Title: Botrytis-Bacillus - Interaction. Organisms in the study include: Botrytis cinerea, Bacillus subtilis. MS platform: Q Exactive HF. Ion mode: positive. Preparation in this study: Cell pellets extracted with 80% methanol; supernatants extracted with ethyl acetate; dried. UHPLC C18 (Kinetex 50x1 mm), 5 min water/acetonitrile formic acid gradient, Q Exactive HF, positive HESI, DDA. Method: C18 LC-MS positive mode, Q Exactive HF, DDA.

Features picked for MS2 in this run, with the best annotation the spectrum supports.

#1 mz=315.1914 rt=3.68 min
86.0969 100 C5H12N+
132.1019 28 C6H14NO2+
156.1019 20 C8H14NO2+
219.1994 7
69.0704 5 C5H9+
88.0395 3
Best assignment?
C15H27N2O5+; most likely C15H26N2O5 as [M+H]+. No structure assigned.

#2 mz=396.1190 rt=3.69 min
263.0814 100 C16H11N2O2+
309.0870 57 C17H13N2O4+ (loss of C3H5NO2)
281.0916 42 C16H13N2O3+
396.1188 10 C20H18N3O6+ (precursor)
378.1067 7
206.0844 5
309.2965 3
51.9751 3
160.8086 3
What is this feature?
C20H18N3O6+; most likely C20H17N3O6 as [M+H]+. No structure assigned.
Chance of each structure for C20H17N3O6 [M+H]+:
- O=C(NC(CO)C(=O)O)c1cc2c([nH]c3ccccc32)c(-c2ccc(CO)o2)n1 (in silico) (20%)
- none of these (80%)

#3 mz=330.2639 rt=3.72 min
74.0970 100 C4H12N+
224.9775 14
57.0704 11 C4H9+
86.0966 6 C5H12N+
196.1122 6
127.9312 5
What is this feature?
Composition C18H36NO4+; not identified further.

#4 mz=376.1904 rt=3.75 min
256.1333 100 C16H18NO2+
121.0650 65 C8H9O+
228.1382 43 C15H18NO+
132.0805 8 C9H10N+
197.1350 7
91.0541 7 C7H7+
82.9626 6
74.0965 5 C4H12N+
What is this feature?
Tentative composition C24H26NO3+.

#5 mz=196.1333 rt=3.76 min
196.1331 100 C11H18NO2+ (precursor)
126.0550 64 C6H8NO2+ (loss of C5H10)
108.0446 55 C6H6NO+ (loss of C5H12O)
110.0603 25 C6H8NO+ (loss of C5H10O)
138.1275 15 C9H16N+ (loss of C2H2O2)
71.0862 14 C5H11+
150.1273 14 C10H16N+ (loss of CH2O2)
94.0654 13 C6H8N+
122.0599 10 C7H8NO+ (loss of C4H10O)
82.0655 5 C5H8N+
Best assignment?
Composition C11H18NO2+; not identified further.

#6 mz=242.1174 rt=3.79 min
182.0964 100 C13H12N+ (loss of C2H4O2)
242.1174 27 C15H16NO2+ (precursor)
165.0699 11 C13H9+ (loss of C2H7NO2)
180.0807 7 C13H10N+ (loss of C2H6O2)
218.8933 5
What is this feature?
Composition C15H16NO2+; not identified further.

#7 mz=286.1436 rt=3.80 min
240.1386 100 C16H18NO+ (loss of CH2O2)
286.1433 93 C17H20NO3+ (precursor)
219.1711 48
212.1435 26 C15H18N+ (loss of C2H2O3)
185.0832 25 C12H11NO+•
168.0805 16 C12H10N+
156.0806 14 C11H10N+
222.1276 11 C16H16N+ (loss of CH2O2 + H2O)
141.0692 10 C11H9+
184.0750 10 C12H10NO+
What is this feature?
Composition C17H20NO3+; not identified further.

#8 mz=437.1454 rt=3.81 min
263.0811 100 C16H11N2O2+
309.0867 74 C17H13N2O4+
320.1025 60 C18H14N3O3+
281.0921 38 C16H13N2O3+
320.0632 6
206.0848 5
419.1320 4
What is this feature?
C22H21N4O6+; most likely C22H20N4O6 as [M+H]+. No structure assigned.

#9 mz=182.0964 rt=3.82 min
182.0963 100 C13H12N+ (precursor)
165.0698 29 C13H9+ (loss of NH3)
180.0806 25
167.0729 10 C12H9N+•
139.9820 8
115.0542 6 C9H7+ (loss of C4H5N)
116.9662 4
114.0549 3
156.9966 2
69.0703 1
Which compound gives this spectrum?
Composition C13H12N+; not identified further.

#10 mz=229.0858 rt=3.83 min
201.0909 100 C13H13O2+ (loss of CO)
159.0804 21 C11H11O+ (loss of C3H2O2)
173.0960 17 C12H13O+ (loss of C2O2)
229.0856 14 C14H13O3+ (precursor)
183.0808 7 C13H11O+ (loss of CH2O2)
157.1010 7 C12H13+ (loss of C2O3)
158.0726 7
145.1010 7 C11H13+ (loss of C3O3)
142.0776 6
155.0855 6 C12H11+ (loss of C2H2O3)
Identity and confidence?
Composition C14H13O3+; not identified further.

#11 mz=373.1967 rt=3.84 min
86.0969 100 C5H12N+
148.0604 60 C5H10NO4+
102.0553 37 C4H8NO2+
84.0448 34 C4H6NO+
130.0501 33 C5H8NO3+
198.1488 26 C11H20NO2+
57.0705 16 C4H9+
85.0650 11 C5H9O+
69.0702 10 C5H9+
91.0575 5
Best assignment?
C17H29N2O7+; most likely C17H28N2O7 as [M+H]+. No structure assigned.

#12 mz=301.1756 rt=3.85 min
86.0969 100 C5H12N+
198.1483 27 C11H20NO2+
85.0649 16 C5H9O+
57.0704 14 C4H9+
76.0397 11 C2H6NO2+
132.1024 5 C6H14NO2+
69.0705 4
184.9274 4
104.9045 3
What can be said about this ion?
C14H25N2O5+; most likely C14H24N2O5 as [M+H]+. No structure assigned. Likely class: Carboxylic acids and derivatives.

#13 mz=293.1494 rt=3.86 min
247.1440 100 C14H19N2O2+ (loss of CH2O2)
134.0601 98 C8H8NO+
162.0549 98 C9H8NO2+
219.1493 40 C13H19N2O+ (loss of C2H2O3)
112.1124 35 C7H14N+
218.8299 29
191.0812 21 C10H11N2O2+
163.0868 21 C9H11N2O+
179.0810 12 C9H11N2O2+
106.0652 11 C7H8N+
What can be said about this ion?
C15H21N2O4+; most likely C15H20N2O4 as [M+H]+. No structure assigned. Likely class: Carboxylic acids and derivatives.

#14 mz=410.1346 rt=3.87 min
263.0812 100 C16H11N2O2+
309.0864 51
281.0918 35 C16H13N2O3+
392.1225 11
219.7865 9
410.1313 8 C21H20N3O6+ (precursor)
206.0840 6
309.0459 3
219.7599 2
Best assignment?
C21H20N3O6+; most likely C21H19N3O6 as [M+H]+. No structure assigned.
Chance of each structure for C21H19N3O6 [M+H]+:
- CC(O)C(NC(=O)c1cc2c([nH]c3ccccc32)c(-c2ccc(CO)o2)n1)C(=O)O (in silico) (16%)
- none of these (84%)

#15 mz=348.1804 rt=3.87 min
172.0755 100 C11H10NO+
198.0910 39 C13H12NO+
244.0966 23 C14H14NO3+
226.0856 21
210.0904 19
219.7495 18
69.0705 18 C5H9+
288.1219 16
184.0750 14 C12H10NO+
240.1377 12 C16H18NO+
What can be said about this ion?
Composition C19H26NO5+; not identified further.

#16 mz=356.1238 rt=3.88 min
227.0813 100 C13H11N2O2+
255.0764 69 C14H11N2O3+
338.1133 13 C18H16N3O4+ (loss of H2O)
181.0759 6 C12H9N2+
292.2350 4
What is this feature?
C18H18N3O5+; most likely C18H17N3O5 as [M+H]+. No structure assigned.
Chance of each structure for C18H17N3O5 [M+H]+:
- CC(=O)c1nc(C(=O)NC(C(=O)O)C(C)O)cc2c1[nH]c1ccccc12 (in silico) (21%)
- none of these (79%)

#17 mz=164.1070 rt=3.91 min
108.0447 100 C6H6NO+ (loss of C4H8)
69.0705 62 C5H9+ (loss of C5H5NO)
146.0965 43 C10H12N+ (loss of H2O)
164.1070 41 C10H14NO+ (precursor)
96.0447 32 C5H6NO+ (loss of C5H8)
80.0500 28 C5H6N+ (loss of C5H8O)
122.0602 16 C7H8NO+ (loss of C3H6)
136.1121 14 C9H14N+ (loss of CO)
68.0501 10 C4H6N+ (loss of C6H8O)
94.0656 8 C6H8N+ (loss of C4H6O)
Annotation?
Composition C10H14NO+; not identified further. May be an in-source fragment.

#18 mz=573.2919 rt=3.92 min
70.0657 100 C4H8N+
263.1390 47 C14H19N2O3+
72.0813 33 C4H10N+
51.9314 3
Identity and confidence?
Composition C29H41N4O8+; not identified further. This ion alone may not settle the call.

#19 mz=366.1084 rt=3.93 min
263.0813 100 C16H11N2O2+
309.0870 43 C17H13N2O4+ (loss of C2H3NO)
281.0917 38 C16H13N2O3+ (loss of C3H3NO2)
366.1064 11 C19H16N3O5+ (precursor)
206.0826 5
235.0841 3
58.9700 3
87.1080 3
255.8342 3
159.0155 2
Annotation?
C19H16N3O5+; most likely C19H15N3O5 as [M+H]+. No structure assigned.
Chance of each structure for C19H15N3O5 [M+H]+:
- O=C(O)CNC(=O)c1cc2c([nH]c3ccccc32)c(-c2ccc(CO)o2)n1 (in silico) (18%)
- none of these (82%)

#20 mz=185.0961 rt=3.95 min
185.0961 100 C13H13O+ (precursor)
157.1012 58 C12H13+ (loss of CO)
142.0776 25 C11H10+•
72.0813 23
73.0848 12
57.0706 11
129.0700 11 C10H9+ (loss of C3H4O)
167.0853 8 C13H11+ (loss of H2O)
170.0731 7 C12H10O+•
86.0968 6
What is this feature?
Composition C13H13O+; not identified further.

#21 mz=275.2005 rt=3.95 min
275.2003 100 C18H27O2+ (precursor)
133.1012 49 C10H13+
119.0856 44 C9H11+
105.0703 40 C8H9+
147.1169 37 C11H15+
81.0704 32 C6H9+
91.0546 29 C7H7+
95.0859 25 C7H11+
93.0703 24 C7H9+
145.1015 20 C11H13+
What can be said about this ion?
Composition C18H27O2+; not identified further.

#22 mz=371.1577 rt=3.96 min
371.1569 100 C18H24N2NaO5+ (precursor)
224.0891 55 C9H15NNaO4+
91.0577 26
285.0097 19
254.1539 14 C17H20NO+
188.0683 7 C9H11NNaO2+
258.0730 6
66.9218 6
Identity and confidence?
C18H24N2NaO5+; most likely C18H24N2O5 as [M+Na]+. No structure assigned. Likely class: Carboxylic acids and derivatives.

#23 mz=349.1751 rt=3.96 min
120.0809 100 C8H10N+
166.0862 33 C9H12NO2+
86.0969 17 C5H12N+
156.1017 16 C8H14NO2+
349.1711 9
236.0886 5
69.0705 4 C5H9+
250.1061 4
149.0598 2 C9H9O2+
88.0396 2
Identity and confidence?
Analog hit: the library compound | CCCC=CC(=O)NC(Cc1ccccc1)C(=O)O | [M+H]+ | delta +87.0320 | +C3H5NO2. (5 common, 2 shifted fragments) Ion C18H25N2O5+, neutral C18H24N2O5. The formula is firmer than the structure.

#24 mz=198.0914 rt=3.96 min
198.0913 100 C13H12NO+ (precursor)
105.0701 77 C8H9+ (loss of C5H3NO)
170.0963 70 C12H12N+ (loss of CO)
131.0492 40 C9H7O+ (loss of C4H5N)
180.0806 26 C13H10N+ (loss of H2O)
168.0805 23 C12H10N+ (loss of CH2O)
103.0544 15 C8H7+ (loss of C5H5NO)
80.0500 12 C5H6N+
120.0450 12 C7H6NO+ (loss of C6H6)
153.0695 8 C12H9+ (loss of CH3NO)
Identity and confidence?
Composition C13H12NO+; not identified further.

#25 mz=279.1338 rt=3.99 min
120.0809 100 C8H10N+
233.1282 79 C13H17N2O2+ (loss of CH2O2)
86.0604 41 C4H8NO+
132.0655 15 C5H10NO3+
69.0703 7 C5H9+
215.1169 6
81.0704 5 C6H9+
91.0546 5 C7H7+
146.1054 5
203.7836 5
Annotation?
C14H19N2O4+; most likely C14H18N2O4 as [M+H]+. No structure assigned.
Chance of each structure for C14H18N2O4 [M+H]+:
- 2-(2-acetamidopropanoylamino)-3-phenylpropanoic acid, CC(=O)NC(C)C(=O)NC(Cc1ccccc1)C(=O)O (14%)
- NC(Cc1ccccc1)C(=O)N1CC(O)CC1C(=O)O (6%)
- none of these (80%)

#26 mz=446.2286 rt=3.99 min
86.0969 100 C5H12N+
116.0708 85 C5H10NO2+
70.0656 34 C4H8N+
140.0703 6 C7H10NO2+
120.0815 6 C8H10N+
69.0705 5 C5H9+
146.1756 4
63.9509 4
245.2834 4
155.1104 4
What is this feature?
C23H32N3O6+; most likely C23H31N3O6 as [M+H]+. No structure assigned. Likely class: Carboxylic acids and derivatives.

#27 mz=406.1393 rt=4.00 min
263.0811 100 C16H11N2O2+
309.0867 51 C17H13N2O4+ (loss of C5H7NO)
281.0918 39 C16H13N2O3+
406.1372 11 C22H20N3O5+ (precursor)
388.1291 10 C22H18N3O4+ (loss of H2O)
279.1326 6
247.0857 6
206.0831 5
211.0731 2
235.0863 2
Annotation?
C22H20N3O5+; most likely C22H19N3O5 as [M+H]+. No structure assigned.
Chance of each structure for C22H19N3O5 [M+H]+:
- O=C(O)C1CCCN1C(=O)c1cc2c([nH]c3ccccc32)c(-c2ccc(CO)o2)n1 (in silico) (21%)
- none of these (79%)

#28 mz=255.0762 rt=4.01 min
227.0812 100 C13H11N2O2+ (loss of CO)
255.0760 46 C14H11N2O3+ (precursor)
181.0759 11 C12H9N2+ (loss of C2H2O3)
209.0707 4
Annotation?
C14H11N2O3+; most likely C14H10N2O3 as [M+H]+. No structure assigned.
Chance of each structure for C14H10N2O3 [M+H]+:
- 9H-Pyrido(3,4-b)indole-3-carboxylic acid, 1-acetyl-, CC(=O)c1nc(C(=O)O)cc2c1[nH]c1ccccc12 (15%)
- O=C(O)c1cc2c([nH]c3ccccc32)c(C=CO)n1 (in silico) (5%)
- 5-methyl-4-oxo-1H-1,10-phenanthroline-2-carboxylic acid, Cc1cc2cccnc2c2[nH]c(C(=O)O)cc(=O)c12 (3%)
- none of these (77%)

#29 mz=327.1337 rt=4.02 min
281.1281 100 C17H17N2O2+ (loss of CH2O2)
134.0600 96 C8H8NO+
162.0549 75 C9H8NO2+
182.1175 65
114.0552 52 C5H8NO2+
146.0963 50 C10H12N+
253.1335 28 C16H17N2O+ (loss of C2H2O3)
106.0652 19 C7H8N+
116.0708 13 C5H10NO2+
168.1019 10 C9H14NO2+
Best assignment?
C18H19N2O4+; most likely C18H18N2O4 as [M+H]+. No structure assigned.

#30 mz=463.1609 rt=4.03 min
320.1026 100 C18H14N3O3+
309.0867 83 C17H13N2O4+
263.0814 61 C16H11N2O2+
281.0918 41 C16H13N2O3+
348.0974 16 C19H14N3O4+
263.0497 3
303.3311 3
281.0588 3
309.0461 3
206.0824 3
Best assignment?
C24H23N4O6+; most likely C24H22N4O6 as [M+H]+. No structure assigned.
Chance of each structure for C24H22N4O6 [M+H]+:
- O=C(NCC(=O)N1CCCC1C(=O)O)c1cc2c([nH]c3ccccc32)c(-c2ccc(CO)o2)n1 (in silico) (20%)
- none of these (80%)
